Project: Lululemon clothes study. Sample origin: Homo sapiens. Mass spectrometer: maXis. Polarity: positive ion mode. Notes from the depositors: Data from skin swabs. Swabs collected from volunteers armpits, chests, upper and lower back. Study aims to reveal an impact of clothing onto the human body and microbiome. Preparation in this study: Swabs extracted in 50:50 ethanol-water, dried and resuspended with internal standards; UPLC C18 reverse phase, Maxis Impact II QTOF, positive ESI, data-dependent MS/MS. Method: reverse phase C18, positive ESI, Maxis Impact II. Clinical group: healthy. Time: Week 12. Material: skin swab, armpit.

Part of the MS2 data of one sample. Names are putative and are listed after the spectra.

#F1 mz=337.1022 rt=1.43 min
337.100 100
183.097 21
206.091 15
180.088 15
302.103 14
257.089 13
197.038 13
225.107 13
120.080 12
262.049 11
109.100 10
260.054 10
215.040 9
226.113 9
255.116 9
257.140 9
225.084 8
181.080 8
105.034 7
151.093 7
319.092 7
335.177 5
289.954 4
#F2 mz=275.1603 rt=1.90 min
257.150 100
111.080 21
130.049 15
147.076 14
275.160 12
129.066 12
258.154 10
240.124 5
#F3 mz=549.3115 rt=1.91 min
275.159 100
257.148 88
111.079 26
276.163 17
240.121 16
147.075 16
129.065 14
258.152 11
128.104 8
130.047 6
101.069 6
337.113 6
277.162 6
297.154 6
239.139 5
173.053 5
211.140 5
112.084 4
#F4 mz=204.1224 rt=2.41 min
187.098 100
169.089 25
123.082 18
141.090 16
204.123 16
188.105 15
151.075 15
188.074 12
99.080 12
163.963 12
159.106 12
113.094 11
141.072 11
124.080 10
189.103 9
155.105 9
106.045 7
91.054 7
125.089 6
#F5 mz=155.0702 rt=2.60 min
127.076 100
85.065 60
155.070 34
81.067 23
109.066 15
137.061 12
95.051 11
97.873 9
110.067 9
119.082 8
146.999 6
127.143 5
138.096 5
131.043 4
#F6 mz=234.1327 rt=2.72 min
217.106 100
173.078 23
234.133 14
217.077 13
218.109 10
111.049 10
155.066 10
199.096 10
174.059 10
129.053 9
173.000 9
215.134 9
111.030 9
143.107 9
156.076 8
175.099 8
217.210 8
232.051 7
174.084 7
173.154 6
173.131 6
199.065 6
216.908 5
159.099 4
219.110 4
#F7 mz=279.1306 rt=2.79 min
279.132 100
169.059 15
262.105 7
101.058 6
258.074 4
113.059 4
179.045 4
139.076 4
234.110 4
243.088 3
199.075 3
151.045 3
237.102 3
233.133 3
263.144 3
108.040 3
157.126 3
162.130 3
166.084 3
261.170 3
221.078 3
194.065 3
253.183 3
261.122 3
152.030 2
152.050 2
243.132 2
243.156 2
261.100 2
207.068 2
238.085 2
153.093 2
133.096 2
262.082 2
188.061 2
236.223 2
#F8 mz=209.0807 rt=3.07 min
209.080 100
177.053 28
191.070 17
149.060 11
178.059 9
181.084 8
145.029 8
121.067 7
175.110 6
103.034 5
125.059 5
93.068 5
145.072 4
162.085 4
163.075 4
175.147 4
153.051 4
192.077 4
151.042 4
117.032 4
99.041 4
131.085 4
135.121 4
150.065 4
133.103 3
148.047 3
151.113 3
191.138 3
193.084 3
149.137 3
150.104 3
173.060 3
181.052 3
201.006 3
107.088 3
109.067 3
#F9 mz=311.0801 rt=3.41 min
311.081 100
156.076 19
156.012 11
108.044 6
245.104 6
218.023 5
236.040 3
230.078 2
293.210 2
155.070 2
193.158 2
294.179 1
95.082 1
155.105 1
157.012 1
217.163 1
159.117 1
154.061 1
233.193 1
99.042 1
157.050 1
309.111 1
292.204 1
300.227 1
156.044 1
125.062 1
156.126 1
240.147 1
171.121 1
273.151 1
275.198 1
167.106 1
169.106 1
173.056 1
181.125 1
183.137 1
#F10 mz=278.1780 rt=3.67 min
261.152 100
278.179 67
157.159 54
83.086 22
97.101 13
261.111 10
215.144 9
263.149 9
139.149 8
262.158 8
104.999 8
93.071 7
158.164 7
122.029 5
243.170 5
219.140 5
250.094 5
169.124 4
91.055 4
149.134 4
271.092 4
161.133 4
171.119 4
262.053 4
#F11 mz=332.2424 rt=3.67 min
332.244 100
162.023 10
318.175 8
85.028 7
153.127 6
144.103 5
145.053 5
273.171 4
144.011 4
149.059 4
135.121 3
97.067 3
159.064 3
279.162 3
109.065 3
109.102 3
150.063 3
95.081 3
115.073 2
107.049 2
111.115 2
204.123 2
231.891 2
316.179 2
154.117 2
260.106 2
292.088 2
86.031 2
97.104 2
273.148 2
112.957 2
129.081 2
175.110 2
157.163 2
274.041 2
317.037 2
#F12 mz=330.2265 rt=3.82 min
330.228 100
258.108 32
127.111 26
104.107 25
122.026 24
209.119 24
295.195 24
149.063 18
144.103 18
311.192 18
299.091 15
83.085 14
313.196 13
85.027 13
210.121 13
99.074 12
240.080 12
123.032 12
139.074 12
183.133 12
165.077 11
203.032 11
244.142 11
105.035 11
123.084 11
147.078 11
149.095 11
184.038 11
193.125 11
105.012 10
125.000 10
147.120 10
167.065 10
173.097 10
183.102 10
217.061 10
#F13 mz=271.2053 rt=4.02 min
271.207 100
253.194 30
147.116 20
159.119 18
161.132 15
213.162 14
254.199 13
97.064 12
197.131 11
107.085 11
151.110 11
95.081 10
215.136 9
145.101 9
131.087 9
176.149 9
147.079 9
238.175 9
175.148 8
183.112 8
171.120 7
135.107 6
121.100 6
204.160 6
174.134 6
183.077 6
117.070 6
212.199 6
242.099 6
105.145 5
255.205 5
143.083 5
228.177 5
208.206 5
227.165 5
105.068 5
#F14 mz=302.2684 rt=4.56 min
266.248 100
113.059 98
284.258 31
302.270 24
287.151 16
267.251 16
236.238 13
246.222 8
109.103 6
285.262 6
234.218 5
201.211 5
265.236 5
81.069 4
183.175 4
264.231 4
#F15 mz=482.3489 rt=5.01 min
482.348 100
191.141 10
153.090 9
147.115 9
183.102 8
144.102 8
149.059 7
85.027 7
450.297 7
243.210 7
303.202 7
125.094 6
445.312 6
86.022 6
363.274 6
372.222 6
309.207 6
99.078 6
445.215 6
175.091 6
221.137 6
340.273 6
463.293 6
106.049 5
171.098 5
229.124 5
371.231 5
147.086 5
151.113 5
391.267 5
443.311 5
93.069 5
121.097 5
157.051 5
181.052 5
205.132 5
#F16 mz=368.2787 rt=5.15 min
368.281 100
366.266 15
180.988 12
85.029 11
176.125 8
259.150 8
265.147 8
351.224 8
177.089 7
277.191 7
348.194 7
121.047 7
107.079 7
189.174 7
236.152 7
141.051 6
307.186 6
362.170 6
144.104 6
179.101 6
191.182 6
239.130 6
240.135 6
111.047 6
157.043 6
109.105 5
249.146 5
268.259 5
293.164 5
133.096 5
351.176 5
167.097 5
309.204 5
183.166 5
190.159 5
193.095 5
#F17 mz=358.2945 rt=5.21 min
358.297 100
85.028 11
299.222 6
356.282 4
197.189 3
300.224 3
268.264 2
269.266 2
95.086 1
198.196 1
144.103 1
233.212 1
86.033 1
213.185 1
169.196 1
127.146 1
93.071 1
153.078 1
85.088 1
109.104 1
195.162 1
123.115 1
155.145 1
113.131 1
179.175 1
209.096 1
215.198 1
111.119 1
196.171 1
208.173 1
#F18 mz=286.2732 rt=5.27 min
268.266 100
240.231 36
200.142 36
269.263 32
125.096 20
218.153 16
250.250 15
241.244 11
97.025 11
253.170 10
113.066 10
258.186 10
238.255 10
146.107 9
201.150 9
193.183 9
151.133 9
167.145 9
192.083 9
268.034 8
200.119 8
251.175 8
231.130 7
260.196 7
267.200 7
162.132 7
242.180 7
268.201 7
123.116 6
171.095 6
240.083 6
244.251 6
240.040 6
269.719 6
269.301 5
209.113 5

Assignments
F1 (337.1022): Formula only (level 4): C16H14F2N2O4, [M+H]+.
Peaks:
337.100 precursor
319.092 C16H13F2N2O3+ (H2O lost)
262.049 C13H9FNO4+ (C3H6FN lost)
260.054 C14H8F2NO2+ (C2H7NO2 lost)
257.089 C15H11F2N2+ (CH4O4 lost)
255.116 C15H15N2O2+ (CF2O2 lost)
225.107 C13H15F2O+ (C3N2O3 lost)
215.040 C12H5F2N2+ (C4H10O4 lost)
120.080 C8H10N+
109.100 C8H13+
F2 (275.1603): Ion formula C12H23N2O5+; adduct and structure open. Class: Carboxylic acids and derivatives.
Peaks:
275.160 precursor
257.150 C12H21N2O4+ (H2O lost)
240.124 C12H18NO4+ (H2O + NH3 lost)
147.076 C5H11N2O3+ (C7H12O2 lost)
130.049 C5H8NO3+ (C7H15NO2 lost)
129.066 C5H9N2O2+ (C7H14O3 lost)
111.080 C7H11O+ (C5H12N2O4 lost)
F3 (549.3115): Ion formula C24H45N4O10+; adduct and structure open.
Peaks:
337.113 C13H21O10+
277.162 C13H25O6+
275.159 C12H23N2O5+
239.139 C12H19N2O3+
211.140 C6H19N4O4+
147.075 C5H11N2O3+
129.065 C5H9N2O2+
101.069 C4H9N2O+
F4 (204.1224): Ion C9H18NO4+, likely [M+NH4]+ of C9H14O4; structure open.
Peaks:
204.123 precursor
187.098 C9H15O4+ (NH3 lost)
151.075 C9H11O2+ (2 H2O + NH3 lost)
141.090 C8H13O2+ (CH5NO2 lost)
123.082 C8H11O+ (CH7NO3 lost)
113.094 C7H13O+ (C2H5NO3 lost)
99.080 C6H11O+ (C3H7NO3 lost)
91.054 C7H7+ (C2H11NO4 lost)
Structure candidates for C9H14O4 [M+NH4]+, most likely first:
0.12 5-(2-Methylpropyl)tetrahydro-2-oxo-3-furancarboxylic acid, CC(C)CC1CC(C(=O)O)C(=O)O1
0.05 5-Butyltetrahydro-2-oxo-3-furancarboxylic acid, CCCCC1CC(C(=O)O)C(=O)O1
0.03 3-(Carboxymethyl)-2,2-dimethylcyclobutanecarboxylic acid, CC1(C)C(CC(=O)O)CC1C(=O)O
0.03 4-butyl-5-oxooxolane-2-carboxylic acid, CCCCC1CC(C(=O)O)OC1=O
0.77 none of these
F5 (155.0702): Ion formula C8H11O3+; adduct and structure open.
Peaks:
155.070 precursor
137.061 C8H9O2+ (H2O lost)
127.076 C7H11O2+ (CO lost)
109.066 C7H9O+ (CH2O2 lost)
95.051 C6H7O+ (C2H4O2 lost)
85.065 C5H9O+ (C3H2O2 lost)
F6 (234.1327): Ion formula C10H20NO5+; adduct and structure open.
Peaks:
234.133 precursor
217.106 C10H17O5+ (NH3 lost)
199.096 C10H15O4+ (H2O + NH3 lost)
143.107 C8H15O2+ (C2H5NO3 lost)
129.053 C6H9O3+ (C4H11NO2 lost)
111.030 C2H7O5+ (C8H13N lost)
F7 (279.1306): Ion C12H20N2NaO4+, likely [M+Na]+ of C12H20N2O4; structure open. Another ion of the same compound would help confirm this.
Peaks:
279.132 precursor
262.105 C12H17NNaO4+ (NH3 lost)
261.122 C12H18N2NaO3+ (H2O lost)
234.110 C11H17NNaO3+ (CH3NO lost)
221.078 C10H14NaO4+ (C2H6N2 lost)
153.093 C9H13O2+ (C3H7N2NaO2 lost)
152.050 C11H6N+ (CH14NNaO4 lost)
152.030 C5H7NNaO3+ (C7H13NO lost)
139.076 C8H11O2+ (C4H9N2NaO2 lost)
133.096 C5H13N2O2+ (C7H7NaO2 lost)
101.058 C5H9O2+ (C7H11N2NaO2 lost)
F8 (209.0807): Ion formula C11H13O4+; adduct and structure open.
Peaks:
209.080 precursor
191.070 C11H11O3+ (H2O lost)
181.052 C9H9O4+ (C2H4 lost)
177.053 C10H9O3+ (CH4O lost)
173.060 C11H9O2+ (2 H2O lost)
163.075 C10H11O2+ (CH2O2 lost)
149.060 C9H9O2+ (C2H4O2 lost)
145.029 C9H5O2+ (C2H8O2 lost)
131.085 C10H11+ (CH2O4 lost)
125.059 C7H9O2+ (C4H4O2 lost)
117.032 C8H5O+ (C3H8O3 lost)
93.068 C7H9+ (C4H4O4 lost)
Structure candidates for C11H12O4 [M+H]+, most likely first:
0.07 Sinapaldehyde, COc1cc(C=CC=O)cc(OC)c1O
0.06 COC(=O)C1=COC2OCC3=CCC1C32
0.87 none of these
F9 (311.0801): [M+H]+ of C12H14N4O4S. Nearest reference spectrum Sulfadimethoxine, COc1cc(NS(=O)(=O)c2ccc(N)cc2)nc(OC)n1; the fit is partial, so an isomer is as likely. Alternative with the same formula: Sulfadoxine (COc1ncnc(NS(=O)(=O)c2ccc(N)cc2)c1OC).
Peaks:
311.081 precursor
245.104 C12H13N4O2+ (H2O2S lost)
236.040 C11H10NO3S+ (CH5N3O lost)
218.023 C6H8N3O4S+ (C6H7N lost)
173.056 C6H9N2O4+ (C6H6N2S lost)
156.076 C6H10N3O2+ (C6H5NO2S lost)
156.012 C6H6NO2S+ (C6H9N3O2 lost)
155.070 C8H11O3+ (C4H4N4OS lost)
154.061 C6H8N3O2+ (C6H7NO2S lost)
108.044 C6H6NO+
F10 (278.1780): Ion formula C13H28NO3S+; adduct and structure open.
Peaks:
278.179 precursor
261.152 C13H25O3S+ (NH3 lost)
219.140 C11H23O2S+ (C2H5NO lost)
215.144 C12H23OS+ (CH5NO2 lost)
171.119 C10H19S+ (C3H9NO3 lost)
169.124 C10H17O2+ (C3H11NOS lost)
161.133 C12H17+ (CH11NO3S lost)
157.159 C10H21O+ (C3H7NO2S lost)
149.134 C11H17+ (C2H11NO3S lost)
139.149 C10H19+ (C3H9NO3S lost)
122.029 C3H8NO2S+ (C10H20O lost)
97.101 C7H13+ (C6H15NO3S lost)
93.071 C7H9+ (C6H19NO3S lost)
91.055 C7H7+ (C6H21NO3S lost)
83.086 C6H11+ (C7H17NO3S lost)
F11 (332.2424): Level 3: CAR 10:0;O | C17H33NO5 | [M+H]+.
Peaks:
332.244 precursor
273.171 C14H25O5+ (C3H9N lost)
204.123 C9H18NO4+ (C8H16O lost)
159.064 C7H11O4+ (C10H23NO lost)
153.127 C10H17O+ (C7H17NO4 lost)
149.059 C9H9O2+ (C8H25NO3 lost)
144.103 C7H14NO2+ (C10H20O3 lost)
109.102 C8H13+
109.065 C7H9O+
107.049 C7H7O+
97.067 C6H9O+
85.028 C4H5O2+
F12 (330.2265): acylcarnitine; CAR 10:1;O; C17H31NO5; [M+H]+.
Peaks:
330.228 precursor
183.102 C10H15O3+ (C7H17NO2 lost)
173.097 C12H13O+ (C5H19NO4 lost)
165.077 C6H13O5+ (C11H19N lost)
149.095 C10H13O+ (C7H19NO4 lost)
144.103 C7H14NO2+ (C10H18O3 lost)
139.074 C8H11O2+ (C9H21NO3 lost)
127.111 C8H15O+
105.035 C7H5O+
104.107 C5H14NO+
85.027 C4H5O2+
83.085 C6H11+
F13 (271.2053): Ion formula C19H27O+; adduct and structure open. Possibly formed in the source.
Peaks:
271.207 precursor
253.194 C19H25+ (H2O lost)
213.162 C16H21+ (C3H6O lost)
197.131 C15H17+ (C4H10O lost)
175.148 C13H19+ (C6H8O lost)
161.132 C12H17+ (C7H10O lost)
151.110 C10H15O+ (C9H12 lost)
147.116 C11H15+ (C8H12O lost)
147.079 C10H11O+ (C9H16 lost)
145.101 C11H13+ (C8H14O lost)
131.087 C10H11+ (C9H16O lost)
121.100 C9H13+ (C10H14O lost)
117.070 C9H9+ (C10H18O lost)
107.085 C8H11+ (C11H16O lost)
97.064 C6H9O+ (C13H18 lost)
F14 (302.2684): Ion formula probably C17H36NO3+.
Peaks:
302.270 precursor
284.258 C17H34NO2+ (H2O lost)
266.248 C17H32NO+ (2 H2O lost)
236.238 C16H30N+ (CH6O3 lost)
183.175 C12H23O+ (C5H13NO2 lost)
113.059 C6H9O2+ (C11H27NO lost)
109.103 C8H13+ (C9H23NO3 lost)
81.069 C6H9+
F15 (482.3489): Level 3: CAR 20:3;O2 | C27H47NO6 | [M+H]+.
Peaks:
482.348 precursor
363.274 C19H39O6+ (C8H9N lost)
309.207 C18H29O4+ (C9H19NO2 lost)
243.210 C18H27+
229.124 C15H17O2+
183.102 C10H15O3+
157.051 C7H9O4+
153.090 C9H13O2+
151.113 C10H15O+
149.059 C9H9O2+
144.102 C7H14NO2+
106.049 C3H8NO3+
93.069 C7H9+
85.027 C4H5O2+
F16 (368.2787): [M+H]+ of CAR 14:2, C21H37NO4 (rule-based lipid annotation). The chain is known only by its carbons and double bonds.
Peaks:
368.281 precursor
309.204 C18H29O4+ (C3H9N lost)
239.130 C13H19O4+ (C8H19N lost)
191.182 C14H23+ (C7H15NO4 lost)
190.159 C13H20N+ (C8H18O4 lost)
85.029 C4H5O2+
F17 (358.2945): CAR 13:0, C20H39NO4, [M+H]+; acylcarnitine by its class-specific fragments.
Peaks:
358.297 precursor
299.222 C17H31O4+ (C3H9N lost)
268.264 C17H34NO+ (C3H6O3 lost)
233.212 C13H29O3+ (C7H11NO lost)
213.185 C13H25O2+ (C7H15NO2 lost)
197.189 C13H25O+ (C7H15NO3 lost)
196.171 C12H22NO+ (C8H18O3 lost)
169.196 C12H25+ (C8H15NO4 lost)
144.103 C7H14NO2+
127.146 C9H19+
123.115 C9H15+
113.131 C8H17+
95.086 C7H11+
93.071 C7H9+
85.028 C4H5O2+
F18 (286.2732): Ion formula C17H36NO2+; adduct and structure open.
Peaks:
268.266 C17H34NO+ (H2O lost)
240.231 C15H30NO+ (C2H6O lost)
238.255 C16H32N+ (CH4O2 lost)
125.096 C8H13O+ (C9H23NO lost)
123.116 C9H15+ (C8H21NO2 lost)
